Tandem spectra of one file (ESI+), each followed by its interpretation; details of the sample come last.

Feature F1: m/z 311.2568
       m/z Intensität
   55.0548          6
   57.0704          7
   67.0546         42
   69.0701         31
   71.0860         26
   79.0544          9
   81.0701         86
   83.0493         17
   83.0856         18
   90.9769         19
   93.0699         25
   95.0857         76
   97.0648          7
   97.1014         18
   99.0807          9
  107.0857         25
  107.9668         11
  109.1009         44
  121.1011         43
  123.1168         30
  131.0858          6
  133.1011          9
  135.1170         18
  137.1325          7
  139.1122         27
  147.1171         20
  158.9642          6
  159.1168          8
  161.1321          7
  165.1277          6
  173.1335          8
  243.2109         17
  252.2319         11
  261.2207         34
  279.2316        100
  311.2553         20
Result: Ion formula C19H35O3+; adduct and structure open. RT 7.6 min.
Peak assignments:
311.2553 C19H35O3+ precursor
279.2316 C18H31O2+ loss of CH4O
261.2207 C18H29O+ loss of CH6O2
243.2109 C18H27+ loss of CH8O3
165.1277 C11H17O+
161.1321 C12H17+
159.1168 C12H15+
147.1171 C11H15+
139.1122 C9H15O+
137.1325 C10H17+
135.1170 C10H15+
133.1011 C10H13+
131.0858 C10H11+
123.1168 C9H15+
121.1011 C9H13+
109.1009 C8H13+
107.0857 C8H11+
99.0807 C6H11O+
97.1014 C7H13+
97.0648 C6H9O+
95.0857 C7H11+
93.0699 C7H9+
83.0856 C6H11+
83.0493 C5H7O+
81.0701 C6H9+
79.0544 C6H7+
71.0860 C5H11+
69.0701 C5H9+
67.0546 C5H7+
57.0704 C4H9+
55.0548 C4H7+

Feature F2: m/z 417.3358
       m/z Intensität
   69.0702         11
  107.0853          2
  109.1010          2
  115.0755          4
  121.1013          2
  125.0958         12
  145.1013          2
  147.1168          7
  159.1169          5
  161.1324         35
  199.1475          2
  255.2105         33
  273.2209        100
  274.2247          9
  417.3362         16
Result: C27H44O3, seen as [M+H]+. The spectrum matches Tigogenin, C1(C)C2C(CC3C4CCC5CC(O)CCC5(C)C4CCC32C)OC12CCC(C)CO2 (MSI level 2). RT 8.0 min.
Peak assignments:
417.3362 C27H45O3+ precursor
273.2209 C19H29O+
255.2105 C19H27+
161.1324 C12H17+
159.1169 C12H15+
147.1168 C11H15+
145.1013 C11H13+
125.0958 C8H13O+
121.1013 C9H13+
115.0755 C6H11O2+
109.1010 C8H13+
69.0702 C5H9+

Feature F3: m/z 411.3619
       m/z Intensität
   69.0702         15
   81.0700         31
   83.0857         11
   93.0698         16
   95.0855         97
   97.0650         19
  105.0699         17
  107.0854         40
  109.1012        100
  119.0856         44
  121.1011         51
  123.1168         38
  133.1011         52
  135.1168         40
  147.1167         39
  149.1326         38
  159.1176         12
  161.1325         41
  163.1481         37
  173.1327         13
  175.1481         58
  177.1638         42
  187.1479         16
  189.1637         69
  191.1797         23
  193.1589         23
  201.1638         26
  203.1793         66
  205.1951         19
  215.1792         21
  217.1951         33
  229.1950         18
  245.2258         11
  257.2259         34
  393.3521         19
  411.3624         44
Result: Ion formula C29H47O+; adduct and structure open. Likely class: Prenol lipids. RT 7.9 min.
Peak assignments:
411.3624 C29H47O+ precursor
393.3521 C29H45+ loss of H2O
257.2259 C19H29+
245.2258 C18H29+
229.1950 C17H25+
217.1951 C16H25+
215.1792 C16H23+
205.1951 C15H25+
203.1793 C15H23+
201.1638 C15H21+
193.1589 C13H21O+
191.1797 C14H23+
189.1637 C14H21+
187.1479 C14H19+
177.1638 C13H21+
175.1481 C13H19+
173.1327 C13H17+
163.1481 C12H19+
161.1325 C12H17+
159.1176 C12H15+
149.1326 C11H17+
147.1167 C11H15+
135.1168 C10H15+
133.1011 C10H13+
123.1168 C9H15+
121.1011 C9H13+
119.0856 C9H11+
109.1012 C8H13+
107.0854 C8H11+
105.0699 C8H9+
97.0650 C6H9O+
95.0855 C7H11+
93.0698 C7H9+
83.0857 C6H11+
81.0700 C6H9+
69.0702 C5H9+

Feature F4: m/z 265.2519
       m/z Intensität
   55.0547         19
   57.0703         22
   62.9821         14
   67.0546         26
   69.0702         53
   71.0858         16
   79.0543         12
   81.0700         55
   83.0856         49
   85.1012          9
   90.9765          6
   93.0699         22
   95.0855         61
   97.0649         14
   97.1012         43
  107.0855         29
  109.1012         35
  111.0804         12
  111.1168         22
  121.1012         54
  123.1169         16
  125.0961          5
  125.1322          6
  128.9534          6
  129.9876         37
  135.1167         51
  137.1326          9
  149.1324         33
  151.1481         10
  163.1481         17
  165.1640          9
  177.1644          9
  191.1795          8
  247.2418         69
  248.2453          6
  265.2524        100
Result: Ion formula C18H33O+; adduct and structure open. Likely class: Fatty Acyls. RT 7.8 min.
Peak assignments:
265.2524 C18H33O+ precursor
247.2418 C18H31+ loss of H2O
191.1795 C14H23+ loss of C4H10O
177.1644 C13H21+ loss of C5H12O
165.1640 C12H21+
163.1481 C12H19+
151.1481 C11H19+
149.1324 C11H17+
137.1326 C10H17+
135.1167 C10H15+
125.1322 C9H17+
125.0961 C8H13O+
123.1169 C9H15+
121.1012 C9H13+
111.1168 C8H15+
111.0804 C7H11O+
109.1012 C8H13+
107.0855 C8H11+
97.1012 C7H13+
97.0649 C6H9O+
95.0855 C7H11+
93.0699 C7H9+
85.1012 C6H13+
83.0856 C6H11+
81.0700 C6H9+
79.0543 C6H7+
71.0858 C5H11+
69.0702 C5H9+
67.0546 C5H7+
57.0703 C4H9+
55.0547 C4H7+

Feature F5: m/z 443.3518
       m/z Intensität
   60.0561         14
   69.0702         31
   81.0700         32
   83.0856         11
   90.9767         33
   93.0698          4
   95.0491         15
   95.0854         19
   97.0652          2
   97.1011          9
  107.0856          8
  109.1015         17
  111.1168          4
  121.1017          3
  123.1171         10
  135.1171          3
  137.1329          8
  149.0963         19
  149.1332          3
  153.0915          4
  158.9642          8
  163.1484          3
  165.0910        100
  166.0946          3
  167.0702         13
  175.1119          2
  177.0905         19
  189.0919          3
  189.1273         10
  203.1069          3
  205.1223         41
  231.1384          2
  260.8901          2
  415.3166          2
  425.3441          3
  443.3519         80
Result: Ion formula C29H47O3+; adduct and structure open. Likely class: Prenol lipids. RT 8.3 min.
Possible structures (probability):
13'-carboxy-alpha-tocopherol, Cc1c(C)c2c(c(C)c1O)CCC(C)(CCCC(C)CCCC(C)CCCC(C)C(=O)O)O2 as [M+H-H2O]+ 17%
CC(C)=CCCC(C)=CCCC(C)=CCCC(C)(O)CCc1c(C)c(O)c(C)c(C)c1O as [M+H]+ 6%
CC(C=O)=CCCC(C)CCCC(C)CCCC1(C)CCc2c(C)c(O)c(C)c(C)c2O1 as [M+H]+ (in silico) 4%
none of these 73%
Peak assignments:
443.3519 C29H47O3+ precursor
205.1223 C13H17O2+
189.1273 C13H17O+
177.0905 C11H13O2+
167.0702 C9H11O3+
165.0910 C10H13O2+
149.0963 C10H13O+
137.1329 C10H17+
123.1171 C9H15+
111.1168 C8H15+
109.1015 C8H13+
107.0856 C8H11+
97.1011 C7H13+
95.0854 C7H11+
95.0491 C6H7O+
93.0698 C7H9+
83.0856 C6H11+
81.0700 C6H9+
69.0702 C5H9+

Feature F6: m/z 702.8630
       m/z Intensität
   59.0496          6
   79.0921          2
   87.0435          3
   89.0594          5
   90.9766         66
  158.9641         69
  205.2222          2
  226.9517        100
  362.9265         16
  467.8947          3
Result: No annotation. RT 7.7 min.

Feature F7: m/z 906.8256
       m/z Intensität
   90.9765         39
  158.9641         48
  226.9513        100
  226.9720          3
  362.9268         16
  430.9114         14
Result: Not annotated. RT 8.4 min.

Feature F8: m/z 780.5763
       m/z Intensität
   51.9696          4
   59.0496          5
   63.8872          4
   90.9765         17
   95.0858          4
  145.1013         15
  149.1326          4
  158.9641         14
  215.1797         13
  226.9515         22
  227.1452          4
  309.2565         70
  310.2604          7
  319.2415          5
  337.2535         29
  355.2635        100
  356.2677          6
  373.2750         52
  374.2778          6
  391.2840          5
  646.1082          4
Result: C48H78NO7+; most likely C48H74O7 as [M+NH4]+. No structure assigned. RT 8.1 min.
Possible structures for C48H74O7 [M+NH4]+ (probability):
CC(CCC(=O)OC1CCC2(C)C(CCC3C2CC(=O)C2(C)C(C(C)CCC(=O)O)CCC32)C1)C1CCC2C3CCC4CC(O)CCC4(C)C3CC(=O)C12C (in silico) 15%
CC(CCC(=O)OC1CCC2(C)C(CC(=O)C3C2CCC2(C)C(C(C)CCC(=O)O)CCC32)C1)C1CCC2C3C(=O)CC4CC(O)CCC4(C)C3CCC12C 3%
none of these 82%
Peak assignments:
391.2840 C24H39O4+
373.2750 C24H37O3+
355.2635 C24H35O2+
337.2535 C24H33O+
319.2415 C24H31+
309.2565 C23H33+
215.1797 C16H23+
149.1326 C11H17+
145.1013 C11H13+
59.0496 C3H7O+

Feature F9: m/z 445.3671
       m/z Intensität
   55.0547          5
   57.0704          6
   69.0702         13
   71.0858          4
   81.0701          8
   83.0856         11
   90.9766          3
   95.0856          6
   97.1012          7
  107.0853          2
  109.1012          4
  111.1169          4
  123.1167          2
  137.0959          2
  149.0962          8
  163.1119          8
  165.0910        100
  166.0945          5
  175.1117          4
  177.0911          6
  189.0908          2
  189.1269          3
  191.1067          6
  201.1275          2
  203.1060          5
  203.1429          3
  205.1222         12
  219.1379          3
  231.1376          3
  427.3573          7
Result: Ion formula C29H49O3+; adduct and structure open. Likely class: Prenol lipids. RT 8.1 min.
Peak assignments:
427.3573 C29H47O2+ loss of H2O
205.1222 C13H17O2+
203.1060 C13H15O2+
191.1067 C12H15O2+
177.0911 C11H13O2+
165.0910 C10H13O2+
163.1119 C11H15O+
149.0962 C10H13O+
109.1012 C8H13+
97.1012 C7H13+
95.0856 C7H11+
83.0856 C6H11+
81.0701 C6H9+
69.0702 C5H9+
57.0704 C4H9+
55.0547 C4H7+

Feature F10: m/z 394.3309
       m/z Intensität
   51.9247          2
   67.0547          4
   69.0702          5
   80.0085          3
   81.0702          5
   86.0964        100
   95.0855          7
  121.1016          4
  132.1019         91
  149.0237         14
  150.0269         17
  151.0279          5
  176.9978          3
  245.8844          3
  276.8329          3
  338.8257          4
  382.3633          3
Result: Level 3: C24H43NO3 | [M+H]+ | FA 18:2 amide of leucine or isomer. Double-bond position and branching are not determined. (N-acyl amide). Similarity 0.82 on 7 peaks. RT 7.8 min.
Peak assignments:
132.1019 C6H14NO2+
121.1016 C9H13+
95.0855 C7H11+
86.0964 C5H12N+
81.0702 C6H9+
69.0702 C5H9+
67.0547 C5H7+

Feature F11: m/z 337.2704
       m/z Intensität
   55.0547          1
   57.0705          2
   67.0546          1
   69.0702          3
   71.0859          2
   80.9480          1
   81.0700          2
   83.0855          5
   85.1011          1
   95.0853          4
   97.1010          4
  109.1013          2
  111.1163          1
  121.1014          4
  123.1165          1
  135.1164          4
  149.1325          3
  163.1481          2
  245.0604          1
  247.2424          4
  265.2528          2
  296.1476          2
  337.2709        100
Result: C19H38NaO3+; most likely C19H38O3 as [M+Na]+. No structure assigned. Likely class: Fatty Acyls. Another ion of the same compound would help confirm this. RT 7.8 min.
Peak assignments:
337.2709 C19H38NaO3+ precursor
265.2528 C18H33O+ loss of CH5NaO2
247.2424 C18H31+ loss of CH7NaO3
163.1481 C12H19+
149.1325 C11H17+
135.1164 C10H15+
123.1165 C9H15+
121.1014 C9H13+
111.1163 C8H15+
109.1013 C8H13+
97.1010 C7H13+
95.0853 C7H11+
85.1011 C6H13+
83.0855 C6H11+
81.0700 C6H9+
71.0859 C5H11+
69.0702 C5H9+
67.0546 C5H7+
57.0705 C4H9+
55.0547 C4H7+

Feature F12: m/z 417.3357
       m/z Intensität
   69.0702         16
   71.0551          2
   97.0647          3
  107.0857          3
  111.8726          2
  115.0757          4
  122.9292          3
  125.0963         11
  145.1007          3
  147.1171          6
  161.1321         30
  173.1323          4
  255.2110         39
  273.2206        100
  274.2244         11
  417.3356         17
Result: [M+H]+, C27H44O3, CC1CCC2(OC1)OC1CC3C4CCC5CC(O)CCC5(C)C4CCC3(C)C1C2C, Tigogenin [level 2]. Class: Lipids and lipid-like molecules / Prenol lipids. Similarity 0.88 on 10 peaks. RT 8.4 min.
Peak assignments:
417.3356 C27H45O3+ precursor
273.2206 C19H29O+
255.2110 C19H27+
173.1323 C13H17+
161.1321 C12H17+
147.1171 C11H15+
145.1007 C11H13+
125.0963 C8H13O+
115.0757 C6H11O2+
97.0647 C6H9O+
69.0702 C5H9+

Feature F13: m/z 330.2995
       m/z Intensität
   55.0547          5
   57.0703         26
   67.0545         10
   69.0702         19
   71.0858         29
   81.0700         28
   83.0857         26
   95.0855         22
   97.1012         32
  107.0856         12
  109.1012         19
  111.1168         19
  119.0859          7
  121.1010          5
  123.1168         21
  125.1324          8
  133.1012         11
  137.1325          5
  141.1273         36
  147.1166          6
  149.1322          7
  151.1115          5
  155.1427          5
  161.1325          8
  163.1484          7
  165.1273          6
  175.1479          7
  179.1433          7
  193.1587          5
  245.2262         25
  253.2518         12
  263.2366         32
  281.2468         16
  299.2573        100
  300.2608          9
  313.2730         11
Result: Ion formula C19H40NO3+; adduct and structure open. RT 8.0 min.
Peak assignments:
313.2730 C19H37O3+ loss of NH3
299.2573 C18H35O3+ loss of CH5N
281.2468 C18H33O2+ loss of CH7NO
263.2366 C18H31O+ loss of CH9NO2
253.2518 C17H33O+ loss of C2H7NO2
245.2262 C18H29+ loss of CH11NO3
179.1433 C12H19O+
175.1479 C13H19+
165.1273 C11H17O+
163.1484 C12H19+
161.1325 C12H17+
155.1427 C10H19O+
151.1115 C10H15O+
149.1322 C11H17+
147.1166 C11H15+
141.1273 C9H17O+
137.1325 C10H17+
133.1012 C10H13+
125.1324 C9H17+
123.1168 C9H15+
121.1010 C9H13+
119.0859 C9H11+
111.1168 C8H15+
109.1012 C8H13+
107.0856 C8H11+
97.1012 C7H13+
95.0855 C7H11+
83.0857 C6H11+
81.0700 C6H9+
71.0858 C5H11+
69.0702 C5H9+
67.0545 C5H7+
57.0703 C4H9+
55.0547 C4H7+

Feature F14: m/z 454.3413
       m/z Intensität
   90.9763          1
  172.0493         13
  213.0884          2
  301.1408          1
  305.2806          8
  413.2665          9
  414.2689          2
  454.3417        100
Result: No confident match or formula. RT 8.3 min.

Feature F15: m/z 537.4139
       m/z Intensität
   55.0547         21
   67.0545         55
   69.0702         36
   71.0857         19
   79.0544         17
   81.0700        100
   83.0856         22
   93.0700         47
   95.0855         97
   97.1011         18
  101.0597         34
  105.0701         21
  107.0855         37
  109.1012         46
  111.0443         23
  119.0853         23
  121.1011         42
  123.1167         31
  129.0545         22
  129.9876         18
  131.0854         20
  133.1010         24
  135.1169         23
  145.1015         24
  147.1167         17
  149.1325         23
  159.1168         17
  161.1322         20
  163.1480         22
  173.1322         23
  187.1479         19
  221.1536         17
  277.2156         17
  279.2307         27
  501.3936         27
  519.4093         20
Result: Ion formula probably C32H57O6+. Another ion of the same compound would help confirm this. RT 7.7 min.
Peak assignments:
501.3936 C32H53O4+ loss of 2 H2O
279.2307 C18H31O2+
277.2156 C18H29O2+
221.1536 C14H21O2+
187.1479 C14H19+
173.1322 C13H17+
163.1480 C12H19+
161.1322 C12H17+
159.1168 C12H15+
149.1325 C11H17+
147.1167 C11H15+
145.1015 C11H13+
135.1169 C10H15+
133.1010 C10H13+
131.0854 C10H11+
129.0545 C6H9O3+
123.1167 C9H15+
121.1011 C9H13+
119.0853 C9H11+
111.0443 C6H7O2+
109.1012 C8H13+
107.0855 C8H11+
105.0701 C8H9+
101.0597 C5H9O2+
97.1011 C7H13+
95.0855 C7H11+
93.0700 C7H9+
83.0856 C6H11+
81.0700 C6H9+
79.0544 C6H7+
71.0857 C5H11+
69.0702 C5H9+
67.0545 C5H7+
55.0547 C4H7+

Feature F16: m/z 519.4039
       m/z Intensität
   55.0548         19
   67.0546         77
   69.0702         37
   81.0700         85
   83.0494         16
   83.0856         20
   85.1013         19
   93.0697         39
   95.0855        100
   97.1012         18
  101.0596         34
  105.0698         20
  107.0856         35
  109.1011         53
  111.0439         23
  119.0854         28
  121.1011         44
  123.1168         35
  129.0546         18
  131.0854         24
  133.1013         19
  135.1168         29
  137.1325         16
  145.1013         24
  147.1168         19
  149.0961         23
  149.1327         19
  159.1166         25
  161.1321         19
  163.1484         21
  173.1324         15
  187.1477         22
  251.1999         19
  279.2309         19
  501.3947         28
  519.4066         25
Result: Ion formula probably C32H55O5+. Another ion of the same compound would help confirm this. Possibly an in-source product of F15. RT 7.7 min.
Peak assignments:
519.4066 C32H55O5+ precursor
501.3947 C32H53O4+ loss of H2O
279.2309 C18H31O2+
251.1999 C16H27O2+
187.1477 C14H19+
173.1324 C13H17+
163.1484 C12H19+
161.1321 C12H17+
159.1166 C12H15+
149.1327 C11H17+
149.0961 C10H13O+
147.1168 C11H15+
145.1013 C11H13+
137.1325 C10H17+
135.1168 C10H15+
133.1013 C10H13+
131.0854 C10H11+
129.0546 C6H9O3+
123.1168 C9H15+
121.1011 C9H13+
119.0854 C9H11+
111.0439 C6H7O2+
109.1011 C8H13+
107.0856 C8H11+
105.0698 C8H9+
101.0596 C5H9O2+
97.1012 C7H13+
95.0855 C7H11+
93.0697 C7H9+
85.1013 C6H13+
83.0856 C6H11+
83.0494 C5H7O+
81.0700 C6H9+
69.0702 C5H9+
67.0546 C5H7+
55.0548 C4H7+

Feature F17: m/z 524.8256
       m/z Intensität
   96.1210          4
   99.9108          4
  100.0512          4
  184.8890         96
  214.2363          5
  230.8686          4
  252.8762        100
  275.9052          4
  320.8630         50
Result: Unassigned. RT 8.4 min.

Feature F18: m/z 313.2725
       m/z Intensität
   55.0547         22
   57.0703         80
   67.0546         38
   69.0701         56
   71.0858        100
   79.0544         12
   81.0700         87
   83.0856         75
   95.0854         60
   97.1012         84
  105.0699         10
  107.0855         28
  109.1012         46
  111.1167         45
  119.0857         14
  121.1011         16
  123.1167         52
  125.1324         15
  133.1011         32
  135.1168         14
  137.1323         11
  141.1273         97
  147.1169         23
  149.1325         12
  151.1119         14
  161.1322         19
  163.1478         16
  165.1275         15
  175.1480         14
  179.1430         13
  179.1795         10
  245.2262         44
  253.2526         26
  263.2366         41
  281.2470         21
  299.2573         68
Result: Ion formula C19H37O3+; adduct and structure open. RT 8.0 min.
Possible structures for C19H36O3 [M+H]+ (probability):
CCCCCCCCC1OC1CCCCCCCC(=O)OC 11%
none of these 89%
Peak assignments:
299.2573 C18H35O3+ loss of CH2
281.2470 C18H33O2+ loss of CH4O
263.2366 C18H31O+ loss of CH6O2
253.2526 C17H33O+ loss of C2H4O2
245.2262 C18H29+ loss of CH8O3
179.1795 C13H23+
165.1275 C11H17O+
163.1478 C12H19+
161.1322 C12H17+
151.1119 C10H15O+
149.1325 C11H17+
147.1169 C11H15+
141.1273 C9H17O+
137.1323 C10H17+
135.1168 C10H15+
133.1011 C10H13+
125.1324 C9H17+
123.1167 C9H15+
121.1011 C9H13+
119.0857 C9H11+
111.1167 C8H15+
109.1012 C8H13+
107.0855 C8H11+
105.0699 C8H9+
97.1012 C7H13+
95.0854 C7H11+
83.0856 C6H11+
81.0700 C6H9+
79.0544 C6H7+
71.0858 C5H11+
69.0701 C5H9+
67.0546 C5H7+
57.0703 C4H9+
55.0547 C4H7+

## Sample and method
Source: Homo sapiens
MS platform: Q Exactive
Sample: treatment: stored dry (no buffer); method: C18 RP UHPLC positive, Q Exactive; material: stool
Data set: Neurogerm Core buffer-stored samples.
